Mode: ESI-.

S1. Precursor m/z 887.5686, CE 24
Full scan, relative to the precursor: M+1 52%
strong (>30%): 887.5680 [C47H84O13P- (precursor)] 305.2494 [C20H33O2-] 241.0121 [C6H10O8P-] 283.2650 [C18H35O2-]
medium (5-30%): 419.2584 [C21H40O6P-] 581.3123 [C27H50O11P-] 152.9951 223.0020 [C6H8O7P-] 306.2522 297.0381 [C9H14O9P-] 284.2679
weak (<5%): 78.9579 599.3239 420.2600
Interpretation: Head-group and chain ions give phosphatidylinositol: PI 18:0_20:3, C47H85O13P, [M-H]-. Elutes at 709 s.

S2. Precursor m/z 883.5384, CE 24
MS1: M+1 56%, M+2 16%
strong (>30%): 883.5374 [C47H80O13P- (precursor)] 241.0122 [C6H10O8P-]
medium (5-30%): 255.2332 [C16H31O2-] 329.2495 [C22H33O2-] 303.2336 [C20H31O2-] 281.2493 [C18H33O2-] 391.2263 [C19H36O6P-] 152.9951 [C3H6O5P-] 223.0018 [C6H8O7P-] 553.2822 297.0387 [C9H14O9P-] 579.2937 [C27H48O11P-] 417.2401 61.9870
Interpretation: [M-H]- of PI 38:5, C47H81O13P (rule-based lipid annotation). Elutes at 643 s.

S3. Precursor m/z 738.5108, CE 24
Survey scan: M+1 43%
strong (>30%): 319.2286 [C20H31O3-] 115.0389 436.2860 301.2182 [C20H29O2-]
medium (5-30%): 738.5068 [C41H73NO8P- (precursor)] 279.2338 [C18H31O2-] 257.2284 [C19H29-] 277.2189 92.0749 320.2303 61.9870 278.2213 418.2716 280.2371
Interpretation: Composition C41H73NO8P-; not identified further. Class: Glycerophospholipids. Confidence 0.99. Elutes at 701 s.

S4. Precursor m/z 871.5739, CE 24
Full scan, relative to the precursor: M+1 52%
strong (>30%): 871.5717 [C47H84O12P- (precursor)] 303.2329 [C20H31O2-] 405.2778 [C21H42O5P-]
medium (5-30%): 241.0128 [C6H10O8P-] 61.9869 92.0762 321.2437 [C20H33O3-] 259.2420 304.2373 797.6568 491.3398 [C29H47O6-] 423.2872 751.9301 83.0240
Interpretation: Composition C47H84O12P-; not identified further. Class: Glycerophospholipids. Confidence 0.96. Elutes at 701 s.

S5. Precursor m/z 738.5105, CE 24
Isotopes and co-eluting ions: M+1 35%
strong (>30%): 319.2290 [C20H31O3-] 436.2841 [C21H43NO6P-] 738.5067 [C41H73NO8P- (precursor)]
medium (5-30%): 320.2329 301.2183 [C20H29O2-] 92.0760 61.9871 181.0872 [C10H13O3-] 169.0867 [C9H13O3-] 257.2271 [C19H29-] 300.1138 [C14H21O5P-•] 141.0155
Interpretation: Composition C41H73NO8P-; not identified further. Class: Glycerophospholipids. Confidence 1.00. Elutes at 678 s.

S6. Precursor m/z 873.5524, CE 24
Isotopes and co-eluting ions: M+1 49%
strong (>30%): 873.5541 [C46H82O13P- (precursor)] 241.0127 [C6H10O8P-] 305.2496 [C20H33O2-]
medium (5-30%): 269.2494 [C17H33O2-] 871.5651 152.9952 [C3H6O5P-] 92.0760 567.2927 223.0023 [C6H8O7P-] 306.2543 61.9868 301.2180 [C20H29O2-] 250.7382 405.2394
Interpretation: Fragments are those of a phosphatidylinositol. Mass fits PI 17:0_20:3, C46H83O13P, as [M-H]-. Elutes at 678 s.

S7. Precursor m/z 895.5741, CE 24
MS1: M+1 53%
strong (>30%): 895.5723 [C49H84O12P- (precursor)] 403.2624 [C21H40O5P-] 329.2501 [C22H33O2-]
medium (5-30%): 241.0115 [C6H10O8P-] 92.0730 404.2704 565.3146 [C27H50O10P-] 584.3553 521.0986 96.9555 171.1357 92.0780
Interpretation: Likely formula C49H85O12P ([M-H]-, ion C49H84O12P-). Class: Glycerophospholipids. Confidence 0.92. Elutes at 666 s.

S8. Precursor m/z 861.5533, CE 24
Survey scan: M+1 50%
strong (>30%): 861.5532 [C45H82O13P- (precursor)] 241.0122 [C6H10O8P-]
medium (5-30%): 279.2336 [C18H31O2-] 281.2495 [C18H33O2-] 283.2649 [C18H35O2-] 152.9951 419.2572 [C21H40O6P-] 581.3106 [C27H50O11P-] 223.0014 [C6H8O7P-] 297.0371 417.2438 [C28H33O3-] 579.2925
weak (<5%): 78.9580 282.2534
Interpretation: PI 36:2, C45H83O13P, [M-H]-; phosphatidylinositol by its class-specific fragments. Sum composition; the individual chains are not resolved. Elutes at 694 s.

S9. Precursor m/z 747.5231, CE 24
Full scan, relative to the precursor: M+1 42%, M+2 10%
strong (>30%): 281.2504 61.9869 255.2340 [C16H31O2-] 700.4819 282.2518
medium (5-30%): 152.9953 [C3H6O5P-] 747.5142 [C40H76O10P- (precursor)] 92.0745 100.9136
Interpretation: Fragments are those of a phosphatidylglycerol (or its isomer BMP). Mass fits PG 16:0_18:1, C40H77O10P, as [M-H]-. Chain lengths come from the fragments; sn-positions and double-bond positions are open. Elutes at 700 s.

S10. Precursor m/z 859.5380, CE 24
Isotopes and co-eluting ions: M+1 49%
strong (>30%): 859.5377 [C45H80O13P- (precursor)] 241.0122 [C6H10O8P-] 305.2485 [C20H33O2-]
medium (5-30%): 255.2335 [C16H31O2-] 277.2184 [C18H29O2-] 391.2260 [C19H36O6P-] 281.2501 [C18H33O2-] 283.2653 [C18H35O2-] 152.9951 553.2770 223.0018 [C6H8O7P-] 419.2581 [C21H40O6P-] 61.9871 581.3182
Interpretation: phosphatidylinositol; PI 36:3; C45H81O13P; [M-H]-. Elutes at 672 s.

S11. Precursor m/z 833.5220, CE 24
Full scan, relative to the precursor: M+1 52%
strong (>30%): 833.5209 [C43H78O13P- (precursor)] 241.0120 [C6H10O8P-] 255.2335 [C16H31O2-]
medium (5-30%): 279.2324 281.2496 [C18H33O2-] 391.2269 [C19H36O6P-] 152.9953 [C3H6O5P-] 253.2182 [C16H29O2-] 553.2791 [C25H46O11P-] 78.9578 223.0031 61.9870 295.2303 663.1277
Interpretation: Level 3: PI 34:2 | C43H79O13P | [M-H]-. Elutes at 657 s.

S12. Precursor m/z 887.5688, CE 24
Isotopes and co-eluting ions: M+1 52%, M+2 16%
strong (>30%): 887.5683 [C47H84O13P- (precursor)] 305.2493 [C20H33O2-] 241.0122 [C6H10O8P-] 283.2650 [C18H35O2-]
medium (5-30%): 419.2580 [C21H40O6P-] 581.3118 [C27H50O11P-] 152.9950 223.0018 [C6H8O7P-] 306.2523 297.0382 [C9H14O9P-] 582.3148
weak (<5%): 78.9579 420.2607 284.2680
Interpretation: Level 3: PI 18:0_20:3 | C47H85O13P | [M-H]-. Elutes at 698 s.

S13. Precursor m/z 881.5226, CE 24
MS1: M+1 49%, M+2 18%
strong (>30%): 881.5234 [C47H78O13P- (precursor)] 241.0118 [C6H10O8P-] 281.2502 303.2342 [C20H31O2-]
medium (5-30%): 279.2330 [C18H31O2-] 92.0719 92.0774 579.2950 [C27H48O11P-] 152.9955 [C3H6O5P-] 417.2410 [C21H38O6P-] 223.0011 [C6H8O7P-] 801.3135 596.7285 298.9585
Interpretation: phosphatidylinositol; PI 18:2_20:4; C47H79O13P; [M-H]-. Elutes at 621 s.

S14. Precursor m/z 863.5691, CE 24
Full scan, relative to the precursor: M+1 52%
strong (>30%): 863.5683 [C45H84O13P- (precursor)] 241.0122 [C6H10O8P-] 283.2652 [C18H35O2-] 281.2494 [C18H33O2-]
medium (5-30%): 419.2581 [C21H40O6P-] 581.3110 [C27H50O11P-] 152.9952 [C3H6O5P-] 223.0017 [C6H8O7P-] 297.0383 [C9H14O9P-] 284.2684 78.9577
weak (<5%): 95.9556 420.2600 582.3170
Interpretation: Fragments are those of a phosphatidylinositol. Mass fits PI 18:0_18:1, C45H85O13P, as [M-H]-. Elutes at 716 s.

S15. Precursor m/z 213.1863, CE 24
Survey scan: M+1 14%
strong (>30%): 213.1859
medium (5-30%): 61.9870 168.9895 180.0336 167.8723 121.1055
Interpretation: Not annotated. Elutes at 585 s.

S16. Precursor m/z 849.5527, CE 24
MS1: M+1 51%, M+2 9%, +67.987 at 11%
strong (>30%): 849.5550 [C44H82O13P- (precursor)] 241.0115 [C6H10O8P-] 301.2177 [C20H29O2-] 279.2352 269.2488 [C17H33O2-] 281.2497 [C18H33O2-]
medium (5-30%): 405.2401 92.0755 152.9953 [C3H6O5P-] 61.9869 257.2278 [C19H29-] 78.9577 417.2419 [C21H38O6P-] 302.2213
Interpretation: Head-group and chain ions give phosphatidylinositol: PI 17:0_18:1, C44H83O13P, [M-H]-. Elutes at 686 s.

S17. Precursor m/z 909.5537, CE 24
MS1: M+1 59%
strong (>30%): 909.5488 [C49H82O13P- (precursor)] 241.0130 [C6H10O8P-] 92.0769
medium (5-30%): 281.2488 [C18H33O2-] 329.2496 [C22H33O2-] 301.2184 [C20H29O2-] 152.9956 [C3H6O5P-] 303.2359 607.3220 532.5676 95.9311 201.0993 283.2692
Interpretation: phosphatidylinositol; PI 18:1_22:5; C49H83O13P; [M-H]-. Elutes at 654 s.

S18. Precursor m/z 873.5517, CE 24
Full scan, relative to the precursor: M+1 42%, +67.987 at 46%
strong (>30%): 873.5579 [C46H82O13P- (precursor)] 241.0125 [C6H10O8P-] 303.2321
medium (5-30%): 871.5392 152.9944 269.2491 [C17H33O2-] 305.2504 281.2495 [C18H33O2-] 217.9932 236.1167 384.4484 61.9432
Interpretation: Fragments are those of a phosphatidylinositol. Mass fits PI 17:0_20:3, C46H83O13P, as [M-H]-. Elutes at 666 s.

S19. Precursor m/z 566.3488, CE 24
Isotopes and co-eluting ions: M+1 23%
strong (>30%): 281.2499 [C18H33O2-] 506.3283 92.0760 551.7919
medium (5-30%): 103.0366 88.0197 96.0437
Interpretation: Level 3: LPC 18:1 | C26H52NO7P | [M+HCOO]-. Elutes at 470 s.

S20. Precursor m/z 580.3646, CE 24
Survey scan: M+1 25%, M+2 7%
strong (>30%): 281.2493 [C18H33O2-]
medium (5-30%): 506.3247 61.9872 140.1516
Interpretation: Composition C28H55NO9P-; not identified further. Class: Glycerophospholipids. Confidence 0.93. Elutes at 458 s.

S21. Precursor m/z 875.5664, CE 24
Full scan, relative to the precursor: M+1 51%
strong (>30%): 875.5767 [C46H84O13P- (precursor)] 241.0125 [C6H10O8P-] 873.5809
medium (5-30%): 61.9869 305.2511 283.2646 [C18H35O2-] 293.2500 [C19H33O2-] 92.0748 581.3099 [C27H50O11P-] 127.0004 149.1899 293.0948 [C15H18O4P-] 112.9846 66.9989
Interpretation: Level 3: PI 18:0_19:2 | C46H85O13P | [M-H]-. Elutes at 711 s.

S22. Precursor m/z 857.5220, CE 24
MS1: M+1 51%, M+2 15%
strong (>30%): 857.5197 [C45H78O13P- (precursor)] 241.0116 [C6H10O8P-] 277.2177 [C18H29O2-]
medium (5-30%): 281.2495 [C18H33O2-] 92.0722 855.5085 152.9951 61.9869 417.2424 [C21H38O6P-] 279.2335 [C18H31O2-] 223.0022 [C6H8O7P-] 437.0272 530.3984 [C33H54O5-•] 770.0205
Interpretation: PI 36:4, C45H79O13P, [M-H]-; phosphatidylinositol by its class-specific fragments. Only the total of carbons and double bonds is known. Elutes at 628 s.

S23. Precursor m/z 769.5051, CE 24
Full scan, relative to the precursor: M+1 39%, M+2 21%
strong (>30%): 277.2184 [C18H29O2-] 281.2488 [C18H33O2-] 92.0726 279.2333 [C18H31O2-] 61.9870
medium (5-30%): 463.1977 233.2323 72.0264 73.9226
Interpretation: Composition C42H74O10P-; not identified further. Class: Glycerophospholipids. Confidence 0.99. Elutes at 622 s.

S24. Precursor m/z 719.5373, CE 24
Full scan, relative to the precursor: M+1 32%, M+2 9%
strong (>30%): 659.5143 [C36H72N2O6P- (C2H4O2 lost)] 301.2182 [C20H29O2-] 660.5178
medium (5-30%): 168.0426 [C4H11NO4P-] 92.0765 61.9870 302.2217 257.2282 [C19H29-] 434.2694 [C21H41NO6P-] 670.8250 78.9579 615.3759 362.9600 460.4406
Interpretation: [M+HCOO]- of SM 32:1;O2, C37H75N2O6P (rule-based lipid annotation). Elutes at 709 s.

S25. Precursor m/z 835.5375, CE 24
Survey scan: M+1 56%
strong (>30%): 835.5367 [C43H80O13P- (precursor)] 241.0124 [C6H10O8P-] 255.2340 [C16H31O2-] 281.2495 [C18H33O2-]
medium (5-30%): 391.2266 [C19H36O6P-] 553.2758 152.9951 253.2180 [C16H29O2-] 301.2195 283.2653 [C18H35O2-] 92.0744 282.2540 223.0007 297.0403 [C16H9O6-]
Interpretation: phosphatidylinositol; PI 16:0_18:1; C43H81O13P; [M-H]-. Elutes at 690 s.

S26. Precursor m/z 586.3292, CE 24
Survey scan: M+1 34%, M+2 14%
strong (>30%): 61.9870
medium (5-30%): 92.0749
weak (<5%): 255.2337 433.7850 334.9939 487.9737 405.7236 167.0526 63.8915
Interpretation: No confident match or formula. Elutes at 702 s.

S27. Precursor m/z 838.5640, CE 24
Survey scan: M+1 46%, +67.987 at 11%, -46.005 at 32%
strong (>30%): 301.2180 [C20H29O2-] 255.2334 [C16H31O2-] 764.5292
medium (5-30%): 92.0746 302.2214 303.2338 [C20H31O2-] 765.5249 277.2182 [C18H29O2-] 59.0124 257.2285 [C19H29-] 275.2021 [C18H27O2-] 61.9870 279.2341 [C18H31O2-] 253.2181 [C16H29O2-]
Interpretation: Lipid: PC 16:0_20:5 (C44H78NO8P, [M+CH3COO]-). Elutes at 716 s.

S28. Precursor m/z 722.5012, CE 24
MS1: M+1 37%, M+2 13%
strong (>30%): 227.2016 [C14H27O2-] 83.0238
medium (5-30%): 662.4751 660.5152 663.4843 228.2064 661.5135 199.1701 [C12H23O2-] 168.0424 712.1024 303.7266 672.8426 438.1920 [C18H33NO9P-] 100.0233
Interpretation: Lipid: PC 14:0_14:0 (C36H72NO8P, [M+HCOO]-). Elutes at 710 s.

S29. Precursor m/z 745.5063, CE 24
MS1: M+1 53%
strong (>30%): 281.2491 [C18H33O2-] 253.2183 [C16H29O2-]
medium (5-30%): 745.5057 [C40H74O10P- (precursor)] 282.2518 92.0760 152.9949 254.2212 196.0332 128.9229 370.2782
weak (<5%): 234.0820
Interpretation: Fragments are those of a phosphatidylglycerol (or its isomer BMP). Mass fits PG 16:1_18:1, C40H75O10P, as [M-H]-. Elutes at 651 s.

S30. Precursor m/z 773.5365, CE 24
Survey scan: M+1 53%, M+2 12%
strong (>30%): 281.2495 [C18H33O2-]
medium (5-30%): 773.5383 [C42H78O10P- (precursor)] 282.2527 92.0730 152.9948
weak (<5%): 491.2770 61.9870
Interpretation: phosphatidylglycerol (or its isomer BMP); PG 18:1_18:1; C42H79O10P; [M-H]-. Elutes at 680 s.

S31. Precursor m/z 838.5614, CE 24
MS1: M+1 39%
strong (>30%): 277.2176 [C18H29O2-] 279.2332 [C18H31O2-] 61.9869 241.0123 [C6H10O8P-] 838.5505 764.5272 [C43H75NO8P- (C3H6O2 lost)] 255.2333 [C16H31O2-]
medium (5-30%): 92.0764 253.2176 [C16H29O2-] 283.2648 [C18H35O2-] 227.2025 [C14H27O2-] 435.4847 601.0883 278.2213
Interpretation: PC 18:2_18:3, C44H78NO8P, [M+CH3COO]-; phosphatidylcholine by its class-specific fragments. Elutes at 704 s.

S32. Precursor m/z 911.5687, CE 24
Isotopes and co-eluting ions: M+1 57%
strong (>30%): 911.5679 [C49H84O13P- (precursor)] 241.0120 [C6H10O8P-] 283.2645 [C18H35O2-] 329.2491 [C22H33O2-]
medium (5-30%): 581.3113 [C27H50O11P-] 419.2595 [C28H35O3-] 152.9954 [C3H6O5P-] 223.0017 [C6H8O7P-] 330.2530 284.2684 78.9574 507.7753 92.0752 184.9205
Interpretation: PI 18:0_22:5, C49H85O13P, [M-H]-; phosphatidylinositol by its class-specific fragments. Elutes at 687 s.

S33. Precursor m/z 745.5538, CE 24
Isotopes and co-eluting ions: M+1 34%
strong (>30%): 685.5306 [C38H74N2O6P- (C2H4O2 lost)] 301.2178 [C20H29O2-] 686.5348
medium (5-30%): 699.4771 92.0727 [C3H10NO2-] 700.4816 168.0427 [C4H11NO4P-] 78.9578 642.6292 647.7964 678.4926 302.2222 512.4766 436.4820
Interpretation: Lipid: SM 34:2;O2 (C39H77N2O6P, [M+HCOO]-). Sum composition; the individual chains are not resolved. Elutes at 713 s.

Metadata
Species: Homo sapiens
Instrument: Thermo Q Exactive Orbitrap
Study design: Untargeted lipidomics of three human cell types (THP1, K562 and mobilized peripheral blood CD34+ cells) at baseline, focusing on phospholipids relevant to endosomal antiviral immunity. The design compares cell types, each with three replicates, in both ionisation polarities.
Strain: THP1
Genotype: IFITM3 overexpression
Material: cultured cells
This injection: group: THP1 Oe-IFITM3; chromatography: Reversed phase; ACQUITY UPLC HSS T3 (150 x 2.1mm,1.8um)
Title: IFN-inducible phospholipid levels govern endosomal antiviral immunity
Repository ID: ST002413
